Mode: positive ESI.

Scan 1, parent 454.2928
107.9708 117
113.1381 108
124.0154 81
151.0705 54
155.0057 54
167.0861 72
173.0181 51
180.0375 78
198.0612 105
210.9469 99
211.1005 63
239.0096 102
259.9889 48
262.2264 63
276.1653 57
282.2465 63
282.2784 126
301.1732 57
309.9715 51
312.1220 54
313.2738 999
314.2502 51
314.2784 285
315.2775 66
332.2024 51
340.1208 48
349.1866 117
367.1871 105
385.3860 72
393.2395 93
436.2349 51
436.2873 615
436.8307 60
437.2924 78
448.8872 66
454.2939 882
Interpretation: Level 3: LPE 16:0 | C21H44NO7P | [M+H]+. Eluted at 433 s.
Peak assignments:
124.0154 C2H7NO3P+
167.0861 C13H11+
282.2784 C18H36NO+
312.1220 C11H23NO7P+
313.2738 C19H37O3+
367.1871 C16H32O7P+ (C5H13N lost)
393.2395 C19H38O6P+ (C2H7NO lost)
454.2939 precursor

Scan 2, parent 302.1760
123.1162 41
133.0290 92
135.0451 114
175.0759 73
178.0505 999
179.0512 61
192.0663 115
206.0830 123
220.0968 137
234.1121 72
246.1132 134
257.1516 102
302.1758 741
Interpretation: C18H24NO3+; most likely C18H23NO3 as [M+H]+. No structure assigned. Likely class: Prenol lipids. Estimated probability 0.97. Eluted at 402 s.
Peak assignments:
123.1162 C9H15+
133.0290 C8H5O2+
135.0451 C8H7O2+
175.0759 C11H11O2+
178.0505 C9H8NO3+
192.0663 C10H10NO3+
220.0968 C12H14NO3+ (C6H10 lost)
234.1121 C13H16NO3+ (C5H8 lost)
246.1132 C14H16NO3+ (C4H8 lost)
302.1758 precursor

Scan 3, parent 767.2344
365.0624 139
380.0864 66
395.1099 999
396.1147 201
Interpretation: Ion formula C40H40NaO14+; adduct and structure open. Likely class: Flavonoids. Estimated probability 1.00. Eluted at 340 s.
Peak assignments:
365.0624 C18H14NaO7+
395.1099 C20H20NaO7+

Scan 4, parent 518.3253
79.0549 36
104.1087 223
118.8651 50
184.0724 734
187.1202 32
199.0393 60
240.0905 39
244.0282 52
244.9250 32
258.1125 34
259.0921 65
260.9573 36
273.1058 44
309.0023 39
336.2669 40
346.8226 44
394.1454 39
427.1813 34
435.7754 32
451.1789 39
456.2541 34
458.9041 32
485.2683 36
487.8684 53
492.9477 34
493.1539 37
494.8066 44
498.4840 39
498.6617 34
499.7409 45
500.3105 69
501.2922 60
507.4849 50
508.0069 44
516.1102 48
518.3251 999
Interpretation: Level 3: LPC 18:3 | C26H48NO7P | [M+H]+. Eluted at 392 s.
Peak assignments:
79.0549 C6H7+
184.0724 C9H12O4+•
199.0393 C12H7O3+
258.1125 C15H16NO3+
336.2669 C17H39NO3P+
518.3251 precursor

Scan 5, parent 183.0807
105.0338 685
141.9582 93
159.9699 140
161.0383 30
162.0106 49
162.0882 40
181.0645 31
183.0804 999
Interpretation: Benzophenone, O=C(c1ccccc1)c1ccccc1; C13H10O, [M+H]+. No standard was run. Likely class: Benzene and substituted derivatives. Estimated probability 0.91. Eluted at 338 s.
Peak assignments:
105.0338 C7H5O+ benzoyl
183.0804 precursor
Ranked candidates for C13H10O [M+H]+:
Benzophenone, O=C(c1ccccc1)c1ccccc1 (0.91)
something else (0.09)

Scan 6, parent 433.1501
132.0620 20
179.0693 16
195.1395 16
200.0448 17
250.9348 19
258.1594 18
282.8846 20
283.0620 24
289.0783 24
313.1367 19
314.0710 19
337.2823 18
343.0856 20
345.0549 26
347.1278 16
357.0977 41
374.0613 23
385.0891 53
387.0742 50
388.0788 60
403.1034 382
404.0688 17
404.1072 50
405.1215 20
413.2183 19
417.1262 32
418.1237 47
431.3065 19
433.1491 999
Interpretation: C22H25O9+; most likely C22H24O9 as [M+H]+. No structure assigned. Likely class: Flavonoids. Estimated probability 0.90. Eluted at 331 s.
Peak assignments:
357.0977 C19H17O7+ (C3H8O2 lost)
403.1034 C20H19O9+ (C2H6 lost)
433.1491 precursor
Ranked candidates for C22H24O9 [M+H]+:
Agecorynin C, COc1cc(OC)c(-c2cc(=O)c3c(OC)c(OC)c(OC)c(OC)c3o2)cc1OC (0.09)
Benthamitin, COc1cc(OC)c(-c2oc3cc(OC)c(OC)c(OC)c3c(=O)c2OC)cc1OC (0.03)
something else (0.88)

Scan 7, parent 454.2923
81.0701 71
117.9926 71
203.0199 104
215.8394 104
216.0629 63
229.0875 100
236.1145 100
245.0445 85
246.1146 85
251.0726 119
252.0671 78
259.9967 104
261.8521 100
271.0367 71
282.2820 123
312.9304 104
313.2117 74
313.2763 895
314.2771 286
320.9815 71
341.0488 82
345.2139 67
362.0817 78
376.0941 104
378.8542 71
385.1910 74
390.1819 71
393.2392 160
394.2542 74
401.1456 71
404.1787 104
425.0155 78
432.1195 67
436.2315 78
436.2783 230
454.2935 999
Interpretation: Level 3: LPE 16:0 | C21H44NO7P | [M+H]+. Eluted at 431 s.
Peak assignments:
81.0701 C6H9+
216.0629 C5H15NO6P+
229.0875 C10H16NO3P+•
393.2392 C19H38O6P+ (C2H7NO lost)
454.2935 precursor

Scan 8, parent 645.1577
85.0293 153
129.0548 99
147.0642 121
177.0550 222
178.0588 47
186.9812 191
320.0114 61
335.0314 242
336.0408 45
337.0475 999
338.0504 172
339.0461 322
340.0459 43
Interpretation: C28H34ClO15+; most likely C28H33ClO15 as [M+H]+. No structure assigned. Likely class: Flavonoids. Estimated probability 0.83. Eluted at 188 s.
Peak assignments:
85.0293 C4H5O2+
129.0548 C6H9O3+
177.0550 C10H9O3+
335.0314 C16H12ClO6+
337.0475 C16H14ClO6+

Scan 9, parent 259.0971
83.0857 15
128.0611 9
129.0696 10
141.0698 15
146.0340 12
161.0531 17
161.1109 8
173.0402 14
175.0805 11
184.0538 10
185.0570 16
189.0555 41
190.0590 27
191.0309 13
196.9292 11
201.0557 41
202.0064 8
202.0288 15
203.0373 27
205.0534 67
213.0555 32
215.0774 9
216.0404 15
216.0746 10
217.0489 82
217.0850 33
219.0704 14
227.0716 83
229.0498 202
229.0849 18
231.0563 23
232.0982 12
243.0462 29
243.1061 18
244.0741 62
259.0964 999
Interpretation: Ion formula C15H15O4+; adduct and structure open. Likely class: Coumarins and derivatives. Estimated probability 1.00. Eluted at 225 s.
Peak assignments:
129.0696 C10H9+
141.0698 C11H9+
189.0555 C11H9O3+ (C4H6O lost)
201.0557 C12H9O3+ (C3H6O lost)
213.0555 C13H9O3+ (C2H6O lost)
227.0716 C14H11O3+ (CH4O lost)
229.0498 C13H9O4+ (C2H6 lost)
244.0741 C14H12O4+•
259.0964 precursor

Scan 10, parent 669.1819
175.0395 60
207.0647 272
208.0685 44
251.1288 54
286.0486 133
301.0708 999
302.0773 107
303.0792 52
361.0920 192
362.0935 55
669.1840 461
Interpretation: C33H33O15+; most likely C33H32O15 as [M+H]+. No structure assigned. Likely class: Flavonoids. Estimated probability 0.93. Eluted at 221 s.
Peak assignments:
175.0395 C10H7O3+
207.0647 C11H11O4+
251.1288 C14H19O4+
286.0486 C15H10O6+•
301.0708 C16H13O6+
361.0920 C18H17O8+
669.1840 precursor
Ranked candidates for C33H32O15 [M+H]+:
COc1cc(-c2cc(=O)c3c(O)cc(OC4OC(COC(=O)C=Cc5cc(OC)c(O)c(OC)c5)C(O)C(O)C4O)cc3o2)ccc1O (in silico) (0.15)
COc1cc(C=CC(=O)OCC2OC(Oc3cc4oc(-c5ccc(O)cc5)cc(=O)c4c(O)c3OC)C(O)C(O)C2O)cc(OC)c1O (0.07)
something else (0.78)

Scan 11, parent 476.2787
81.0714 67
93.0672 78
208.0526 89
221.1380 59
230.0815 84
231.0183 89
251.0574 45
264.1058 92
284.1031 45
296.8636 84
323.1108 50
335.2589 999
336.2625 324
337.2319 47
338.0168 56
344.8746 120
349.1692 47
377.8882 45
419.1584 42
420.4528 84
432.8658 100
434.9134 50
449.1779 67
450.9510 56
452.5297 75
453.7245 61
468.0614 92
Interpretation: LPE 18:3, C23H42NO7P, [M+H]+; lysophosphatidylethanolamine by its class-specific fragments. The chain is known only by its carbons and double bonds. Eluted at 379 s.
Peak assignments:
230.0815 C13H12NO3+
335.2589 C21H35O3+

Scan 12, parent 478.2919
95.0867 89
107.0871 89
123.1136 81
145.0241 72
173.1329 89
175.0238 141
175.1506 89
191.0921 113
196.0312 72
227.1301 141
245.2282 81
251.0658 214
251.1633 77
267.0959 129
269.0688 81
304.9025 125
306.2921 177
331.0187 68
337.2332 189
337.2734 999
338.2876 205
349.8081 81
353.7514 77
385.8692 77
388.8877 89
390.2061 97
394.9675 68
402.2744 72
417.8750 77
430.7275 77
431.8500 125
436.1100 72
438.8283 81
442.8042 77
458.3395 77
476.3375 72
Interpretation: [M+H]+ of LPE 18:2, C23H44NO7P (rule-based lipid annotation). Eluted at 407 s.
Peak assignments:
95.0867 C7H11+
173.1329 C13H17+
227.1301 C15H17NO+•
337.2734 C21H37O3+
390.2061 C18H33NO6P+ (C5H12O lost)

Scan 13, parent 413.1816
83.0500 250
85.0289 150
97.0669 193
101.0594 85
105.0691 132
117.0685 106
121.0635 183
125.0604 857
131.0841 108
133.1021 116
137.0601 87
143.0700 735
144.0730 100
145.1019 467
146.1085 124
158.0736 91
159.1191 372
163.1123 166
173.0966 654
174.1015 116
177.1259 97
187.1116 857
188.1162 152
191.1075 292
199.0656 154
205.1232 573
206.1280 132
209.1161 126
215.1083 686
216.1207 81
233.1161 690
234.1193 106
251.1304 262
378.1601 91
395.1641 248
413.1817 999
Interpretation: Ion formula C20H29O9+; adduct and structure open. Estimated probability 1.00. Eluted at 210 s.
Peak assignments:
83.0500 C5H7O+
85.0289 C4H5O2+
101.0594 C5H9O2+
105.0691 C8H9+
125.0604 C7H9O2+
133.1021 C10H13+
137.0601 C8H9O2+
143.0700 C7H11O3+
145.1019 C11H13+
146.1085 C11H14+•
158.0736 C11H10O+•
163.1123 C11H15O+
173.0966 C12H13O+
187.1116 C13H15O+
191.1075 C12H15O2+
205.1232 C13H17O2+
413.1817 precursor

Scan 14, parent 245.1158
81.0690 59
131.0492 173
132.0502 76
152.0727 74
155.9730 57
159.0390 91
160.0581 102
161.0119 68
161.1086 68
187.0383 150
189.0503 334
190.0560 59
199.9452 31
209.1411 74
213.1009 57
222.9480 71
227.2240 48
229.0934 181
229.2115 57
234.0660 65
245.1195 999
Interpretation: No confident match or formula. Eluted at 283 s.

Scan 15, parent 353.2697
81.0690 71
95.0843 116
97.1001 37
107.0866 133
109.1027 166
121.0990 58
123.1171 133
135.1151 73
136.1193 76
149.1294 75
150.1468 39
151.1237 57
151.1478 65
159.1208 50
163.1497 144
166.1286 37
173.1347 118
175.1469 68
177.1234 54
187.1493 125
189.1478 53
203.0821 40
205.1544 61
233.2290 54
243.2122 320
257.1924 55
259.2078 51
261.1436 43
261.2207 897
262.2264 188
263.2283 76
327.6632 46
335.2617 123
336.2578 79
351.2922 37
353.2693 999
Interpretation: Ion formula C21H37O4+; adduct and structure open. Estimated probability 1.00. Eluted at 421 s.
Peak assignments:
107.0866 C8H11+
123.1171 C9H15+
151.1478 C11H19+
187.1493 C14H19+
243.2122 C18H27+
261.2207 C18H29O+ (C3H8O3 lost)
353.2693 precursor

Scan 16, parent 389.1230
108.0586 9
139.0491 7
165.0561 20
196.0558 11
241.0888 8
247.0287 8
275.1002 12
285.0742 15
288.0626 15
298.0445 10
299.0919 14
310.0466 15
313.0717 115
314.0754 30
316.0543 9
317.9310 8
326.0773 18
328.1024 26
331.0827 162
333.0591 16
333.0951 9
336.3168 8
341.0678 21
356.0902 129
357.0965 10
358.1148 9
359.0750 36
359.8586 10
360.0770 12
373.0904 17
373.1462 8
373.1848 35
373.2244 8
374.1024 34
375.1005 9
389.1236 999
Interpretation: Artemetin, COc1ccc(-c2oc3cc(OC)c(OC)c(O)c3c(=O)c2OC)cc1OC or a close isomer (C20H20O8, [M+H]+). Likely class: Flavonoids. Estimated probability 0.93. Eluted at 319 s.
Peak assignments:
299.0919 C17H15O5+ (C3H6O3 lost)
313.0717 C17H13O6+ (C3H8O2 lost)
331.0827 C17H15O7+ (C3H6O lost)
341.0678 C18H13O7+ (C2H8O lost)
356.0902 C19H16O7+•
389.1236 precursor
Ranked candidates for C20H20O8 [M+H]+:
Artemetin, COc1ccc(-c2oc3cc(OC)c(OC)c(O)c3c(=O)c2OC)cc1OC (0.20)
something else (0.80)

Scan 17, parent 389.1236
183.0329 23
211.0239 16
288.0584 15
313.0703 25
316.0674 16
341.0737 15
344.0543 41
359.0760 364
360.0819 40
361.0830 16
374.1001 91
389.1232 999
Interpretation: C20H21O8+; most likely C20H20O8 as [M+H]+. No structure assigned. Likely class: Flavonoids. Estimated probability 0.97. Eluted at 275 s.
Peak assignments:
211.0239 C9H7O6+
313.0703 C17H13O6+ (C3H8O2 lost)
359.0760 C18H15O8+ (C2H6 lost)
374.1001 C19H18O8+•
389.1232 precursor

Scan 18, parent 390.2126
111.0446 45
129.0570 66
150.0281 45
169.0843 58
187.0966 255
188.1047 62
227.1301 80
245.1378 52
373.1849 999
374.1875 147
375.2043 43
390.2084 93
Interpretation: C18H32NO8+; most likely C18H28O8 as [M+NH4]+. No structure assigned. Estimated probability 0.96. Eluted at 315 s.
Peak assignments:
111.0446 C6H7O2+
187.0966 C9H15O4+
245.1378 C12H21O5+
373.1849 C18H29O8+ (NH3 lost)
390.2084 precursor
Ranked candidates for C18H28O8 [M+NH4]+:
O=C1CCCCC(=O)OCCCOC(=O)CCCCC(=O)OCCCO1 (in silico) (0.09)
CC1COC(=O)CCCCC(=O)OC(C)COC(=O)CCCCC(=O)O1 (in silico) (0.05)
CC1COC(=O)CCCCC(=O)OCC(C)OC(=O)CCCCC(=O)O1 (in silico) (0.03)
something else (0.83)

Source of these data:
Sample origin: Citrus sinensis
Mass spectrometer: maXis 4G
Study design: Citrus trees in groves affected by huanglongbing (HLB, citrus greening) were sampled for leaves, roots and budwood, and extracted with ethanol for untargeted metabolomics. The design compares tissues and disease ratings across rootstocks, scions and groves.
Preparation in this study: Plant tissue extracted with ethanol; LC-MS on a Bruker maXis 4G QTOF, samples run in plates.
This injection: material: Leaf; genotype: rootstock: Swingle; strain: Valencia; hlb disease rating: 2.5; health: Unclassified
Project: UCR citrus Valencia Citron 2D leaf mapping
